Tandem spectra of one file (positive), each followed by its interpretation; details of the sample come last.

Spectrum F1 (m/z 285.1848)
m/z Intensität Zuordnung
285.1844 93.8 precursor
201.1275 22.3 C14H17O+ (loss of C5H8O)
190.1352 22.6 C13H18O+•
189.1274 28.1 C13H17O+ (loss of C6H8O)
183.1169 35.9 C14H15+
175.1117 23.2 C12H15O+
149.0961 25.6
133.1012 22.5
119.0858 23.3 C9H11+
95.0496 100.0 C6H7O+
Identity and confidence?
Composition C19H25O2+; not identified further. (p = 1.00). RT 8.6 min.

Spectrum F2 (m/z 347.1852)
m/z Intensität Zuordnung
329.0027 26.7
286.9922 18.9
224.1402 27.2 C13H20O3+•
202.0986 72.4 C13H14O2+•
187.0751 26.9 C12H11O2+
167.0700 47.2 C9H11O3+
163.1114 100.0 C11H15O+
163.0752 38.7 C10H11O2+
160.0881 51.1 C11H12O+•
83.0496 21.5 C5H7O+
Identity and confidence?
Composition C20H27O5+; not identified further. (p = 1.00). RT 8.6 min.

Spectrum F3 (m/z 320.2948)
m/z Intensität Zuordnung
320.2945 100.0 precursor
228.2320 9.0 C14H30NO+ (loss of C7H8)
228.1016 5.8
212.2372 8.6 C14H30N+
183.1743 12.1 C12H23O+
136.1121 5.0 C9H14N+
127.1118 1.8 C8H15O+
97.1016 2.3 C7H13+
91.0547 30.8 C7H7+
83.0861 1.7 C6H11+
Identity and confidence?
Composition C21H38NO+; not identified further. Likely class: Benzene and substituted derivatives. (p = 1.00). RT 8.6 min.

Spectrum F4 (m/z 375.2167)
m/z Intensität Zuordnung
375.2166 53.7 precursor
343.1901 45.1 C21H27O4+ (loss of CH4O)
215.1428 47.9 C15H19O+
165.0910 52.4 C10H13O2+
149.0961 47.9
135.0804 46.1
113.0600 100.0 C6H9O2+
95.0496 47.3 C6H7O+
83.0497 56.9 C5H7O+
75.0447 44.1 C3H7O2+
Annotation?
Composition C22H31O5+; not identified further. (p = 1.00). RT 8.6 min.

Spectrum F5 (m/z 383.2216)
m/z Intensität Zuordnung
383.2223 100.0 precursor
365.2107 50.0 C24H29O3+ (loss of H2O)
189.1273 49.5 C13H17O+
187.1117 55.4 C13H15O+
153.0909 45.7 C9H13O2+
149.0961 56.2
135.0805 86.4
109.0651 53.3 C7H9O+
95.0496 87.0 C6H7O+
83.0497 54.7 C5H7O+
What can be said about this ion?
Composition C24H31O4+; not identified further. (p = 1.00). RT 8.7 min.

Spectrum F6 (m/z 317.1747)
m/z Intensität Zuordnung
317.1745 87.2 precursor
299.1642 15.0 C19H23O3+ (loss of H2O)
261.1119 100.0 C15H17O4+ (loss of C4H8)
229.0857 11.6 C14H13O3+ (loss of C5H12O)
173.0961 10.1 C12H13O+
159.0804 10.0 C11H11O+
135.0804 10.2
121.0649 9.2 C8H9O+
119.0857 9.1 C9H11+
83.0497 11.8 C5H7O+
Best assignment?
Composition C19H25O4+; not identified further. (p = 1.00). RT 8.7 min.

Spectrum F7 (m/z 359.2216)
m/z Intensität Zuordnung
359.2213 70.8 precursor
327.1948 33.3 C21H27O3+ (loss of CH4O)
267.1740 68.1 C19H23O+ (loss of C3H8O3)
167.1066 41.2 C10H15O2+
145.1012 37.0
137.0960 37.6 C9H13O+
121.1013 54.0
119.0857 40.9 C9H11+
101.0601 100.0 C5H9O2+
95.0496 47.8 C6H7O+
What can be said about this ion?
Composition C22H31O4+; not identified further. (p = 1.00). RT 8.7 min.

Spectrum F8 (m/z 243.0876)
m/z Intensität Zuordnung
243.0873 100.0 precursor
218.0923 0.7
216.0765 15.8 C11H10N3O2+ (loss of HCN)
200.0816 4.8 C11H10N3O+ (loss of HNCO)
198.0658 2.7 C11H8N3O+ (loss of CH3NO)
190.0972 0.8
174.1026 0.7
172.0867 16.8 C10H10N3+ (loss of C2HNO2)
170.0710 0.5
145.0757 0.5
Identity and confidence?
[M+H]+, C12H10N4O2, Cc1cc2nc3[nH]c(=O)[nH]c(=O)c3nc2cc1C, lumichrome [level 2]. Compound class: Pteridines and derivatives. RT 8.7 min.

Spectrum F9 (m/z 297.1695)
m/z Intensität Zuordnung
297.1680 15.3 precursor
279.1570 10.9
237.1478 10.4 C14H21O3+ (loss of C2H4O2)
219.1378 24.6 C14H19O2+ (loss of C2H6O3)
195.1014 10.9 C11H15O3+
127.0754 14.4 C7H11O2+
125.0962 100.0 C8H13O+
107.0858 64.7 C8H11+
95.0496 11.5 C6H7O+
81.0704 54.6 C6H9+
Annotation?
Composition C16H25O5+; not identified further. (p = 0.99). RT 8.7 min.

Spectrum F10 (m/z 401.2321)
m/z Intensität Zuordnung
205.1222 43.7 C13H17O2+
191.1066 69.4 C12H15O2+
153.0909 100.0 C9H13O2+
149.0961 95.0
145.1011 52.7
131.0855 46.7 C10H11+
121.1013 46.7
111.0807 47.8 C7H11O+
107.0858 48.0 C8H11+
95.0496 77.4 C6H7O+
What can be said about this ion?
Ion C24H33O5+, likely [M+H]+ of C24H32O5; structure open. (p = 0.87). RT 8.7 min.

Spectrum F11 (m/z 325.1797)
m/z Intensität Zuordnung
325.1796 100.0 precursor
307.1682 40.8
269.1170 26.5 C17H17O3+ (loss of C4H8)
265.1597 40.1 C19H21O+ (loss of C2H4O2)
225.1272 39.0 C16H17O+
223.1120 32.2 C16H15O+
207.1169 95.5 C16H15+
195.1169 24.0 C15H15+
123.0806 33.3
121.1013 24.5
Annotation?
Composition C21H25O3+; not identified further. (p = 1.00). RT 8.7 min.
Ranked candidates: Cortisone, CC12CCC(=O)C=C1CCC1C2C(=O)CC2(C)C1CCC2(O)C(=O)CO as [M+H-2H2O]+ (0.13); CC12CCC(=O)C=C1C=CC1C2CCC23C1CCC21OC(=O)CC13 as [M+H]+ (0.08); Aldosterone, CC12CCC(=O)C=C1CCC1C2C(O)CC2(C=O)C(C(=O)CO)CCC12 as [M+H-2H2O]+ (0.04); CC(C#CC1=C(C)C(C=CC(C)=CC(=O)O)C(C)(C)CC1=O)=CCO as [M+H-H2O]+ (0.04); not listed (0.71)

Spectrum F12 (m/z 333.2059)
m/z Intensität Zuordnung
333.2055 75.1 precursor
315.1953 100.0 C20H27O3+ (loss of H2O)
260.1769 90.5 C17H24O2+•
179.0703 76.8 C10H11O3+
135.0805 61.4
125.0598 68.1 C7H9O2+
119.0857 88.0 C9H11+
109.1014 72.8 C8H13+
107.0858 61.7 C8H11+
83.0497 71.1 C5H7O+
Identity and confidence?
Composition C20H29O4+; not identified further. (p = 1.00). RT 8.7 min.

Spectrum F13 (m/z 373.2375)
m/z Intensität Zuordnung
373.2375 39.0 precursor
341.2109 28.6 C22H29O3+ (loss of CH4O)
309.1843 11.3 C21H25O2+ (loss of C2H8O2)
149.0962 37.1
137.0962 11.3 C9H13O+
121.1014 12.2
105.0703 11.3 C8H9+
95.0496 11.9 C6H7O+
83.0497 11.6 C5H7O+
75.0447 100.0 C3H7O2+
Best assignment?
Composition C23H33O4+; not identified further. (p = 1.00). RT 8.7 min.

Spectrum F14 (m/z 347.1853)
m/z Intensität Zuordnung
294.1247 12.5
224.1404 26.4 C13H20O3+•
223.1317 11.3
209.1166 13.6 C12H17O3+
205.1221 10.3 C13H17O2+
167.0702 41.4 C9H11O3+
163.1116 100.0 C11H15O+
125.0598 13.9 C7H9O2+
123.0442 16.6 C7H7O2+
95.0495 17.4 C6H7O+
What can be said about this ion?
Composition C20H27O5+; not identified further. (p = 1.00). RT 8.7 min.

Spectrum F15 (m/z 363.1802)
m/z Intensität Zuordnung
345.1694 64.5 C20H25O5+ (loss of H2O)
309.1482 83.5 C20H21O3+ (loss of 3 H2O)
294.1247 85.4 C19H18O3+•
291.1376 60.4 C20H19O2+ (loss of H8O4)
289.0623 70.9
276.1142 50.6 C19H16O2+•
263.1435 64.0 C19H19O+
181.0860 54.3 C10H13O3+
163.0752 51.1 C10H11O2+
135.0804 100.0
What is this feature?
Ion C20H27O6+, likely [M+H]+ of C20H26O6; structure open. (p = 0.82). RT 8.7 min.

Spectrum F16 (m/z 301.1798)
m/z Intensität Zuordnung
301.1797 100.0 precursor
153.0910 86.9 C9H13O2+
149.0961 95.8
135.0805 46.6
121.1013 38.0
121.0650 39.2 C8H9O+
111.0807 39.2 C7H11O+
107.0858 35.3 C8H11+
95.0496 36.7 C6H7O+
93.0704 34.9 C7H9+
What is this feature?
Composition C19H25O3+; not identified further. (p = 1.00). RT 8.7 min.

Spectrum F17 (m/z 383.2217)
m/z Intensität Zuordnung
383.2230 100.0 precursor
365.2111 43.8 C24H29O3+ (loss of H2O)
283.1693 58.0 C19H23O2+
189.1274 51.2 C13H17O+
149.0962 40.7
137.0598 54.3 C8H9O2+
135.0805 44.8
109.1015 62.0 C8H13+
109.0651 48.1 C7H9O+
95.0496 95.3 C6H7O+
Best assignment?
Composition C24H31O4+; not identified further. (p = 1.00). RT 8.7 min.

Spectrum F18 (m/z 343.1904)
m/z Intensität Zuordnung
343.1895 100.0 precursor
325.1798 30.2 C21H25O3+ (loss of H2O)
165.0910 36.5 C10H13O2+
161.0960 19.0 C11H13O+
159.0804 24.0 C11H11O+
149.0961 19.5
145.1012 18.2
137.0961 21.2 C9H13O+
119.0857 18.3 C9H11+
83.0497 33.0 C5H7O+
Best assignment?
Composition C21H27O4+; not identified further. (p = 1.00). RT 8.7 min.

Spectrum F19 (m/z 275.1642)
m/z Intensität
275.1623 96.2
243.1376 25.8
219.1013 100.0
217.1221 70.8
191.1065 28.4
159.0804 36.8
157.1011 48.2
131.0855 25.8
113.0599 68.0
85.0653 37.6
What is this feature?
No annotation. RT 8.7 min.

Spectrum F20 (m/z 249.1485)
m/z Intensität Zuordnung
249.1482 100.0 precursor
231.1378 35.7 C15H19O2+ (loss of H2O)
213.1273 22.5 C15H17O+ (loss of 2 H2O)
191.1066 56.0 C12H15O2+ (loss of C3H6O)
189.1274 22.0 C13H17O+ (loss of C2H4O2)
175.1117 22.4 C12H15O+ (loss of C3H6O2)
173.0961 22.9 C12H13O+ (loss of C3H8O2)
157.1012 24.9 C12H13+ (loss of C3H8O3)
145.1012 37.2
131.0856 18.6 C10H11+
What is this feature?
Ion formula probably C15H21O3+. May be an in-source fragment. (p = 0.79). RT 8.8 min.

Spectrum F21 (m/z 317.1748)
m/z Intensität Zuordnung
317.1747 95.3 precursor
299.1639 16.1 C19H23O3+ (loss of H2O)
271.1689 45.6 C18H23O2+ (loss of CH2O2)
261.1119 100.0 C15H17O4+ (loss of C4H8)
229.0857 12.0 C14H13O3+ (loss of C5H12O)
215.1066 23.6 C14H15O2+
187.1117 11.9 C13H15O+
137.0961 12.6 C9H13O+
135.0804 13.1
83.0497 14.7 C5H7O+
What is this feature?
Composition C19H25O4+; not identified further. (p = 0.99). RT 8.8 min.

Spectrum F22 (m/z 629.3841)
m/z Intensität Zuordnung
171.1168 49.6 C13H15+
157.1012 48.3 C12H13+
149.0961 100.0
145.1012 54.5
135.0805 43.7
133.1012 63.0
121.1014 55.8
119.0858 59.3 C9H11+
107.0859 49.6 C8H11+
95.0496 46.9 C6H7O+
What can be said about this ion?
Ion C40H53O6+, likely [M+H]+ of C40H52O6; structure open. Likely class: Prenol lipids. (p = 0.93). RT 8.8 min.

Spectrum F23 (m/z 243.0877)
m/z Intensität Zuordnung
243.0873 100.0 precursor
218.0923 0.6
216.0765 15.2 C11H10N3O2+ (loss of HCN)
200.0816 4.8 C11H10N3O+ (loss of HNCO)
198.0659 2.6 C11H8N3O+ (loss of CH3NO)
190.0971 0.8
174.1025 0.6
172.0867 16.7 C10H10N3+ (loss of C2HNO2)
159.0802 0.5
145.0757 0.6
Which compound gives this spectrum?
[M+H]+ of lumichrome (C12H10N4O2); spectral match. c12nc3cc(C)c(C)cc3nc1[nH]c(=O)[nH]c2=O. Compound class: Pteridines and derivatives. RT 8.8 min.

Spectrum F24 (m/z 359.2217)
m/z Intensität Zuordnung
359.2218 24.0 precursor
331.1901 48.3 C20H27O4+ (loss of C2H4)
313.1795 38.6 C20H25O3+ (loss of C2H6O)
245.1534 100.0 C16H21O2+
179.0704 26.5 C10H11O3+
159.0804 25.8 C11H11O+
137.0961 18.9 C9H13O+
121.1013 17.0
101.0600 18.1 C5H9O2+
95.0496 21.4 C6H7O+
Identity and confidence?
Composition C22H31O4+; not identified further. (p = 1.00). RT 8.8 min.

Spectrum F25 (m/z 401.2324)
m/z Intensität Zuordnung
401.2333 39.4 precursor
205.1221 35.0 C13H17O2+
153.0909 71.5 C9H13O2+
149.0961 100.0
135.0805 44.1
131.0856 37.6 C10H11+
121.1014 47.0
107.0858 40.9 C8H11+
95.0496 92.0 C6H7O+
93.0703 35.4 C7H9+
Annotation?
Ion C24H33O5+, likely [M+H]+ of C24H32O5; structure open. (p = 0.95). RT 8.8 min.

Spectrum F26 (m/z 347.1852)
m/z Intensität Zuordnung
224.1405 27.6 C13H20O3+•
223.1326 11.2 C13H19O3+
209.1170 14.0 C12H17O3+
205.1222 8.9 C13H17O2+
167.0702 42.4 C9H11O3+
163.1116 100.0 C11H15O+
145.1012 6.6
125.0598 12.8 C7H9O2+
123.0442 15.9 C7H7O2+
95.0496 15.1 C6H7O+
Best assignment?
Composition C20H27O5+; not identified further. (p = 1.00). RT 8.8 min.

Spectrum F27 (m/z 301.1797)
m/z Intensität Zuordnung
301.1794 100.0 precursor
153.0909 87.3 C9H13O2+
149.0961 89.7
135.0804 42.0
121.1013 36.0
121.0649 33.0 C8H9O+
111.0807 33.7 C7H11O+
107.0858 31.3 C8H11+
95.0495 31.2 C6H7O+
93.0703 32.5 C7H9+
What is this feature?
Composition C19H25O3+; not identified further. (p = 1.00). RT 8.8 min.

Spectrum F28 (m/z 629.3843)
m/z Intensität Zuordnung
171.1168 45.2 C13H15+
157.1012 46.9 C12H13+
153.0911 43.7 C9H13O2+
149.0962 100.0
145.1013 43.9
133.1013 67.4
121.1014 58.5
119.0858 60.0 C9H11+
107.0859 47.8 C8H11+
95.0497 52.1 C6H7O+
What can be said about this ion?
Composition C40H53O6+; not identified further. (p = 0.97). RT 8.9 min.

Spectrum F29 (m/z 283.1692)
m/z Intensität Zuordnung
283.1692 100.0 precursor
265.1583 21.4 C19H21O+ (loss of H2O)
255.1741 20.4 C18H23O+ (loss of CO)
199.1116 33.0 C14H15O+ (loss of C5H8O)
187.1117 62.8 C13H15O+ (loss of C6H8O)
171.1167 21.4 C13H15+
159.1168 19.4 C12H15+
119.0857 25.8 C9H11+
105.0702 28.0 C8H9+
95.0496 32.3 C6H7O+
Which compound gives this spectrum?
Composition C19H23O2+; not identified further. (p = 1.00). RT 8.9 min.

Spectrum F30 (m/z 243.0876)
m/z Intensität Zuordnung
243.0874 100.0 precursor
218.0922 0.7
216.0766 15.5 C11H10N3O2+ (loss of HCN)
200.0817 4.6 C11H10N3O+ (loss of HNCO)
198.0659 2.6 C11H8N3O+ (loss of CH3NO)
190.0973 0.8
174.1026 0.6
172.0868 16.7 C10H10N3+ (loss of C2HNO2)
What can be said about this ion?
[M+H]+ of lumichrome (C12H10N4O2); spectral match. Cc1cc2nc3[nH]c(=O)[nH]c(=O)c3nc2cc1C. RT 8.9 min.

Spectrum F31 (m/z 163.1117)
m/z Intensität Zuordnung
163.1116 100.0 precursor
135.0804 15.6
123.0805 13.5
121.0649 85.9 C8H9O+ (loss of C3H6)
119.0857 4.0 C9H11+ (loss of C2H4O)
109.0651 5.6 C7H9O+ (loss of C4H6)
107.0858 4.8 C8H11+ (loss of C3H4O)
107.0494 3.7 C7H7O+ (loss of C4H8)
105.0702 5.9 C8H9+ (loss of C3H6O)
91.0547 4.3 C7H7+ (loss of C4H8O)
What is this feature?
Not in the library, but it fragments like 2-Methyl-5-(prop-1-en-2-yl)cyclohex-3-enone (C=C(C)C1C=CC(C)C(=O)C1) offset by +12.0000 = +C. Likely C11H14O, observed as [M+H]+. The link is tentative. Co-elutes with F26, which gives this ion as a fragment: possibly formed in the source. RT 8.9 min.

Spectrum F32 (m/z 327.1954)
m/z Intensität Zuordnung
327.1953 24.6 precursor
218.1300 64.4 C14H18O2+•
203.1066 43.2 C13H15O2+
175.1117 11.9 C12H15O+
165.0910 10.5 C10H13O2+
163.1116 100.0 C11H15O+
161.0960 10.1 C11H13O+
123.0806 14.2
121.0650 20.8 C8H9O+
95.0496 31.5 C6H7O+
Which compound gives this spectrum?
Composition C21H27O3+; not identified further. (p = 1.00). RT 8.9 min.

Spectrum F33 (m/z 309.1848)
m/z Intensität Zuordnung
309.1843 100.0 precursor
225.1275 46.3 C16H17O+ (loss of C5H8O)
207.1172 26.4 C16H15+
197.1325 28.3 C15H17+
157.1011 23.9 C12H13+
145.1012 26.6
123.0806 55.1
121.1013 32.1
119.0857 25.1 C9H11+
95.0496 35.7 C6H7O+
Best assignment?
Composition C21H25O2+; not identified further. (p = 1.00). RT 8.9 min.

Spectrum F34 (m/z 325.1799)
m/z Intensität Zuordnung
325.1795 26.1 precursor
269.1168 100.0 C17H17O3+ (loss of C4H8)
241.1219 44.2 C16H17O2+ (loss of C5H8O)
223.1115 96.7 C16H15O+
207.1167 37.0 C16H15+
195.1167 49.9 C15H15+
180.0931 21.5 C14H12+•
159.0803 21.5 C11H11O+
123.0805 18.1
83.0496 79.5 C5H7O+
Identity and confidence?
Composition C21H25O3+; not identified further. (p = 0.99). RT 8.9 min.

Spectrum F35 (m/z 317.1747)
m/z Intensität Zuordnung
317.1746 100.0 precursor
299.1640 38.2 C19H23O3+ (loss of H2O)
215.1065 27.7 C14H15O2+
187.1116 28.0 C13H15O+
173.0961 23.5 C12H13O+
149.0961 25.0
135.0804 34.9
125.0962 29.5 C8H13O+
95.0496 25.9 C6H7O+
83.0497 23.6 C5H7O+
Identity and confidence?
Composition C19H25O4+; not identified further. (p = 0.99). RT 8.9 min.

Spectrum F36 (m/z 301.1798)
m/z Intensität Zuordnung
301.1797 99.6 precursor
240.2319 100.0
153.0909 100.0 C9H13O2+
149.0961 81.8
147.0803 75.4 C10H11O+
135.0804 52.3
121.1013 82.8
111.0807 46.2 C7H11O+
95.0496 48.2 C6H7O+
93.0703 47.5 C7H9+
What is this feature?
Composition C19H25O3+; not identified further. (p = 1.00). RT 8.9 min.

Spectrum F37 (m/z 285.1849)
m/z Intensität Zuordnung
285.1845 100.0 precursor
240.2319 34.4
229.1221 45.2 C15H17O2+ (loss of C4H8)
211.1118 22.9 C15H15O+ (loss of C4H10O)
201.1273 27.3 C14H17O+ (loss of C5H8O)
183.1168 58.1 C14H15+
159.1167 46.6 C12H15+
155.0854 91.8 C12H11+
133.1012 27.2
95.0496 39.4 C6H7O+
What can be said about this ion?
Composition C19H25O2+; not identified further. (p = 1.00). RT 8.9 min.

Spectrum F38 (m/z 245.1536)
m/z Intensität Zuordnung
245.1532 100.0 precursor
201.1272 23.0 C14H17O+ (loss of C2H4O)
161.0959 72.7 C11H13O+ (loss of C5H8O)
157.1011 27.9 C12H13+ (loss of C4H8O2)
149.0960 30.6
143.0854 23.6 C11H11+
137.0960 26.8 C9H13O+
133.1012 29.6
109.0650 25.6 C7H9O+
83.0497 32.6 C5H7O+
What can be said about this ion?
Composition C16H21O2+; not identified further. (p = 1.00). RT 9.0 min.

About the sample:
Source given for the study: Bacillariophyta
MS platform: Q Exactive
Preparation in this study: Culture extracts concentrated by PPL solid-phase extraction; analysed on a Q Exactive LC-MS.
Extract: PPL solid-phase extraction
Study: Non-targeted metabolomics of diatom culture extracts
Accession: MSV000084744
